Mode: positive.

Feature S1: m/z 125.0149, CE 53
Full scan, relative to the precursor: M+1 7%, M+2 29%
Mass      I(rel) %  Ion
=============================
63.0233   7         C5H3+ (C2H3Cl lost)
65.0389   3         C5H5+ (C2HCl lost)
66.0468   1
72.9842   5         C3H2Cl+ (C4H4 lost)
75.0000   1
89.0388   39        C7H5+ (HCl lost)
90.0467   14        C7H6+•
98.9999   21        C5H4Cl+ (C2H2 lost)
125.0157  100       C7H6Cl+ (precursor)
Interpretation: Ion formula C7H6Cl+; adduct and structure open. Estimated probability 0.99. Elutes at 2.1 min.

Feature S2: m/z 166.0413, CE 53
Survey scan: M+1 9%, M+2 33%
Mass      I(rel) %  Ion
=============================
63.0233   5         C5H3+
65.0389   2
66.0467   1
72.9842   3
74.9999   1
89.0388   31        C7H5+ (C2H4ClN lost)
90.0467   12        C7H6+•
98.9999   17        C5H4Cl+ (C4H5N lost)
125.0157  100       C7H6Cl+ (C2H3N lost)
Interpretation: Ion formula C9H9ClN+; adduct and structure open. Class: Benzene and substituted derivatives. May be an in-source fragment. Estimated probability 0.99. Elutes at 2.1 min.

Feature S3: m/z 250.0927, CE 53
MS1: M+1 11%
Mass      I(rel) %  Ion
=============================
94.0404   7         C4H4N3+
102.0466  7
109.8516  6
119.0356  27        C5H3N4+
127.0129  36
128.0621  13
136.0622  100       C5H6N5+
137.0463  10        C5H5N4O+
140.9917  9
153.0703  11
165.0289  8
209.0554  21        C7H7N5O3+•
250.0932  13        C10H12N5O3+ (precursor)
Interpretation: C10H12N5O3+; most likely C10H11N5O3 as [M+H]+. No structure assigned. Estimated probability 0.94. Elutes at 2.4 min.
Chance of each structure for C10H11N5O3 [M+H]+: Nc1ncnc2c1ncn2C1C=C(O)C(CO)O1 (in silico): 0.13 | Nc1ncnc2c1ncn2C1OC(CO)C=C1O: 0.11 | Nc1ncnc2c1ncn2C1OC(CO)C2OC21: 0.07 | not listed: 0.69

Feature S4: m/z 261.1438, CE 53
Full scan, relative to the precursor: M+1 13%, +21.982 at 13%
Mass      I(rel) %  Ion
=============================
56.0498   14        C3H6N+
84.0810   100       C5H10N+
103.9087  6
108.0669  7
156.1023  17        C8H14NO2+
172.0158  6
221.7821  7
261.1447  9         C11H21N2O5+ (precursor)
Interpretation: Ion formula C11H21N2O5+; adduct and structure open. Class: Carboxylic acids and derivatives. Estimated probability 0.99. Elutes at 2.5 min.
Chance of each structure for C11H20N2O5 [M+H]+: CC(=O)NC(CCCCNC(C)C(=O)O)C(=O)O: 0.12 | not listed: 0.88

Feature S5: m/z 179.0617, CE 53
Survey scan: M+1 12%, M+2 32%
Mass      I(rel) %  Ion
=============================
67.0546   3
89.0388   15        C7H5+ (C4H7Cl lost)
90.0467   5
98.9999   7         C5H4Cl+ (C6H8 lost)
115.0546  4
116.0625  3
125.0157  100       C7H6Cl+ (C4H6 lost)
128.0623  3
129.0702  8         C10H9+ (CH3Cl lost)
143.0860  2
144.0937  3
151.0314  2
179.0627  9         C11H12Cl+ (precursor)
Interpretation: Ion formula C11H12Cl+; adduct and structure open. Class: Benzene and substituted derivatives. May be an in-source fragment. Estimated probability 0.99. Elutes at 2.1 min.

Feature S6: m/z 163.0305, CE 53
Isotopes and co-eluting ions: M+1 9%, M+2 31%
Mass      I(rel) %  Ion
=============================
53.0390   1
78.0467   3
95.0495   3
102.0467  8
103.0548  1
105.0451  1
126.0469  3
127.0546  7         C10H7+ (HCl lost)
128.0625  100       C10H8+•
145.0651  9
155.0608  7
163.0313  33        C10H8Cl+ (precursor)
Interpretation: C10H8Cl+; most likely C10H7Cl as [M+H]+. No structure assigned. Estimated probability 0.98. Elutes at 2.2 min.
Chance of each structure for C10H7Cl [M+H]+: 1-Chloronaphthalene, Clc1cccc2ccccc12: 0.30 | 2-Chloronaphthalene, Clc1ccc2ccccc2c1: 0.10 | not listed: 0.60

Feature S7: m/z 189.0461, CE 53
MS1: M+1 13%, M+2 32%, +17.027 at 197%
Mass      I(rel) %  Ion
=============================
115.0545  2
126.0464  2
128.0623  9
145.0654  1
149.0155  1
152.0624  34
153.0703  100       C12H9+ (HCl lost)
154.0781  53        C12H10+•
155.0607  2
169.0651  4
181.0763  2
189.0472  34        C12H10Cl+ (precursor)
Interpretation: Ion formula C12H10Cl+; adduct and structure open. Estimated probability 0.99. Elutes at 2.2 min.

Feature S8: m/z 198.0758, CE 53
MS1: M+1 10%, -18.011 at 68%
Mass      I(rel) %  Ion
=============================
79.0545   100       C6H7+
95.0496   25        C6H7O+
97.9116   20
106.0656  38        C7H8N+ (C2H4O4 lost)
146.1636  20
152.0709  49        C8H10NO2+ (CH2O2 lost)
152.1608  20
176.9988  18
198.0769  38        C9H12NO4+ (precursor)
Interpretation: C9H12NO4+; most likely C9H11NO4 as [M+H]+. No structure assigned. Estimated probability 0.75. Elutes at 2.6 min.
Chance of each structure for C9H11NO4 [M+H]+: dopa, NC(Cc1ccc(O)c(O)c1)C(=O)O: 0.07 | 2-(4-hydroxy-3,5-dimethyl-6-oxo-1H-pyridin-2-yl)acetic acid, Cc1c(O)nc(CC(=O)O)c(C)c1O: 0.05 | CC=C1C=C(C(=O)O)NC(C(=O)O)C1 (in silico): 0.04 | not listed: 0.84

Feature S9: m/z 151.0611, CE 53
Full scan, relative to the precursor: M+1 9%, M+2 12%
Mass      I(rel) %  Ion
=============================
55.0296   22        C2H3N2+ (C4H4N2O lost)
67.0292   6         C3H3N2+ (C3H4N2O lost)
82.0402   18        C3H4N3+ (C3H3NO lost)
89.0387   1
91.9518   2
94.0404   17        C4H4N3+ (C2H3NO lost)
110.0352  44        C4H4N3O+ (C2H3N lost)
112.0508  2
115.0546  44
116.0624  33
125.0153  1
125.9542  1
126.0383  1
128.0456  3
151.0619  100       C6H7N4O+ (precursor)
Interpretation: Ion formula C6H7N4O+; adduct and structure open. Estimated probability 1.00. Elutes at 2.1 min.

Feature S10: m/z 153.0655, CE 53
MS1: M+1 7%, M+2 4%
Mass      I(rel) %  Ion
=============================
62.9345   21
80.0499   35        C5H6N+ (C2H3NO2 lost)
92.0498   100       C6H6N+ (CH3NO2 lost)
153.0694  33
Interpretation: Ion formula C7H9N2O2+; adduct and structure open. Estimated probability 0.97. Elutes at 2.6 min.
Chance of each structure for C7H8N2O2 [M+H]+: (2-hydroxyphenyl)urea, NC(=O)Nc1ccccc1O: 0.07 | 4-(1H-pyrrol-2-yl)-1,3-oxazolidin-2-one, O=C1NC(c2ccc[nH]2)CO1: 0.03 | not listed: 0.90

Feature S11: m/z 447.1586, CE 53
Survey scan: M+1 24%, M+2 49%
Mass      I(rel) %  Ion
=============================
67.0545   4
89.0388   11        C7H5+
99.0000   5         C5H4Cl+
107.8475  3
115.0548  5         C9H7+
116.0625  10
118.0660  3
125.0156  100       C7H6Cl+
128.0625  6
129.0705  7         C10H9+
138.9951  5         C7H4ClO+
152.0624  4
153.0705  5         C12H9+
179.0627  12        C11H12Cl+
186.2267  4
207.0580  14        C12H12ClO+
224.0846  13        C12H15ClNO+
295.3209  4
353.7923  3
Interpretation: Ion formula C24H29Cl2N2O2+; adduct and structure open. Estimated probability 0.96. Elutes at 2.2 min.
Chance of each structure for C12H14ClNO [2M+H]+: Norketamine, NC1(c2ccccc2Cl)CCCCC1=O: 0.30 | not listed: 0.70

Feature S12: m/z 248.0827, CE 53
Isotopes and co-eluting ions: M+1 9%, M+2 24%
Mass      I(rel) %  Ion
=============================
55.0183   3
65.0390   6         C5H5+
67.0545   12        C5H7+
75.0231   8
89.0388   18        C7H5+
90.0468   5
95.0493   9         C6H7O+
98.9999   9         C5H4Cl+
102.0468  7
103.0545  3
115.0546  15        C9H7+
116.0624  8
125.0157  100       C7H6Cl+
127.0544  3
128.0624  30        C10H8+•
129.0104  5         C6H6ClO+
129.0453  3
129.0702  13        C10H9+
137.0156  6         C8H6Cl+
138.9948  19        C7H4ClO+
139.0061  8
141.0703  2
142.0782  3
144.0573  3
144.0933  3
145.0657  3
151.0313  5         C9H8Cl+ (C5H7NO lost)
152.0625  10
153.0702  18        C12H9+ (C2H6ClNO lost)
154.0782  10
155.0611  4
163.0314  14        C10H8Cl+ (C4H7NO lost)
165.0107  2
179.0629  3
189.0472  8         C12H10Cl+ (C2H5NO lost)
207.0577  88        C12H12ClO+ (C2H3N lost)
Interpretation: Ion formula C14H15ClNO+; adduct and structure open. Another ion of the same compound would help confirm this. Estimated probability 0.93. Elutes at 2.1 min.

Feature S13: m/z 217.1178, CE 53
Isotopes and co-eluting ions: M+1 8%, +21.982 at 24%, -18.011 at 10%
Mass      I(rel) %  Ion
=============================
51.9141   9
56.0500   38        C3H6N+
84.0811   100       C5H10N+
91.9488   11
112.0762  96        C6H10NO+
175.1075  13        C7H15N2O3+ (C2H2O lost)
191.8792  8
Interpretation: C9H17N2O4+; most likely C9H16N2O4 as [M+H]+. No structure assigned. Class: Carboxylic acids and derivatives. Estimated probability 0.98. Elutes at 2.5 min.
Chance of each structure for C9H16N2O4 [M+H]+: 2-acetamido-6-formamidohexanoic acid, CC(=O)NC(CCCCNC=O)C(=O)O (in silico): 0.15 | 2,5-Bis(acetylamino)pentanoic acid, CC(=O)NCCCC(NC(C)=O)C(=O)O: 0.03 | 6-acetamido-2-formamidohexanoic acid, CC(=O)NCCCCC(NC=O)C(=O)O: 0.03 | not listed: 0.79

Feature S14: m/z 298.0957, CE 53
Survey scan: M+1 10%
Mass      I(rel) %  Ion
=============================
61.0111   23        C2H5S+
67.0293   3         C3H3N2+
75.0266   11        C3H7S+
79.9990   2
92.0248   5         C4H2N3+
94.0404   7         C4H4N3+
119.0356  32        C5H3N4+
136.0622  100       C5H6N5+ protonated adenine
137.0462  15        C5H5N4O+
298.0978  11        C11H16N5O3S+ (precursor)
Interpretation: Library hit: 5'-methylthioadenosine; C11H15N5O3S; [M+H]+; n1(C2OC(CSC)C(O)C2O)cnc2c(N)ncnc21. Isomers are not excluded. Compound class: Nucleosides, nucleotides, and analogues / 5-deoxyribonucleosides. Elutes at 2.1 min.

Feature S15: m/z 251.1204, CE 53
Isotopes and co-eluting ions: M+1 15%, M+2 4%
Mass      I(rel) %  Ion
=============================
53.0392   4         C4H5+
61.0111   15        C2H5S+
65.0390   4
76.8744   2
89.0423   7         C4H9S+
91.0545   35        C7H7+
92.0496   3
93.0699   3
95.0494   9         C6H7O+
103.0545  8         C8H7+
117.0577  5
118.0655  25        C8H8N+
120.0812  52        C8H10N+
128.0498  3
146.0605  100       C9H8NO+
175.0869  19        C10H11N2O+ (C3H8S lost)
203.1181  14        C12H15N2O+ (CH4S lost)
251.1223  24        C13H19N2OS+ (precursor)
Interpretation: Ion formula C13H19N2OS+; adduct and structure open. Estimated probability 0.97. Elutes at 2.6 min.

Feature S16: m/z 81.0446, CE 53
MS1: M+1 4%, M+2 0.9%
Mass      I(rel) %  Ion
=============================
53.9979   13
54.0344   100       C3H4N+ (HCN lost)
66.0425   6
69.8965   6
81.0449   42        C4H5N2+ (precursor)
Interpretation: C4H5N2+; most likely C4H4N2 as [M+H]+. No structure assigned. Estimated probability 0.90. Elutes at 2.3 min.
Chance of each structure for C4H4N2 [M+H]+: Pyrimidine, c1cncnc1: 0.30 | Pyrazine, c1cnccn1: 0.27 | Pyridazine, c1ccnnc1: 0.08 | not listed: 0.35

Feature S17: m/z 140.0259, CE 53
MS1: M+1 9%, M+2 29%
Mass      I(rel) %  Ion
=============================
60.9121   3
60.9270   3
63.0234   5         C5H3+ (C2H4ClN lost)
72.9842   50        C3H2Cl+ (C4H5N lost)
98.9999   100       C5H4Cl+ (C2H3N lost)
Interpretation: Ion formula probably C7H7ClN+. Estimated probability 0.64. Elutes at 2.2 min.

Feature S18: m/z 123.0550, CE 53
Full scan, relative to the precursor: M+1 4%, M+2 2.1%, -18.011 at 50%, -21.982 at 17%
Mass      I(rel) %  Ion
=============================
68.0577   9
78.0342   13        C5H4N+ (CH3NO lost)
80.0498   38        C5H6N+ (HNCO lost)
95.0607   20        C5H7N2+ (CO lost)
95.0683   11
96.0744   13
98.9387   10
123.0558  100       C6H7N2O+ (precursor)
Interpretation: C6H7N2O+; most likely C6H6N2O as [M+H]+. No structure assigned. Estimated probability 0.95. Elutes at 2.6 min.
Chance of each structure for C6H6N2O [M+H]+: Nicotinamide, NC(=O)c1cccnc1: 0.05 | 2-amino-4-iminocyclohexa-2,5-dien-1-one, N=C1C=CC(=O)C(N)=C1: 0.05 | Isonicotinamide, NC(=O)c1ccncc1: 0.05 | 4,5-dihydro-1H-pyrrolo[3,4-b]pyrrol-6-one, O=C1NCc2cc[nH]c21: 0.03 | not listed: 0.82

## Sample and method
Species: Rattus norvegicus
Instrument: Thermo Q Exactive Orbitrap
Preparation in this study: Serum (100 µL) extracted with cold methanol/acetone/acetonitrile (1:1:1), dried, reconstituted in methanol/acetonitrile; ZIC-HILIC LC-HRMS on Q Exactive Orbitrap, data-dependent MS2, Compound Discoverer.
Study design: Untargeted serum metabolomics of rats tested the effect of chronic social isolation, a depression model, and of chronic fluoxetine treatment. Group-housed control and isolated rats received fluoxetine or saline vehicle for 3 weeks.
Material: serum
Time: 3 weeks treatment
Health: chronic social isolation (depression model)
Treatment: vehicle (saline)
Title: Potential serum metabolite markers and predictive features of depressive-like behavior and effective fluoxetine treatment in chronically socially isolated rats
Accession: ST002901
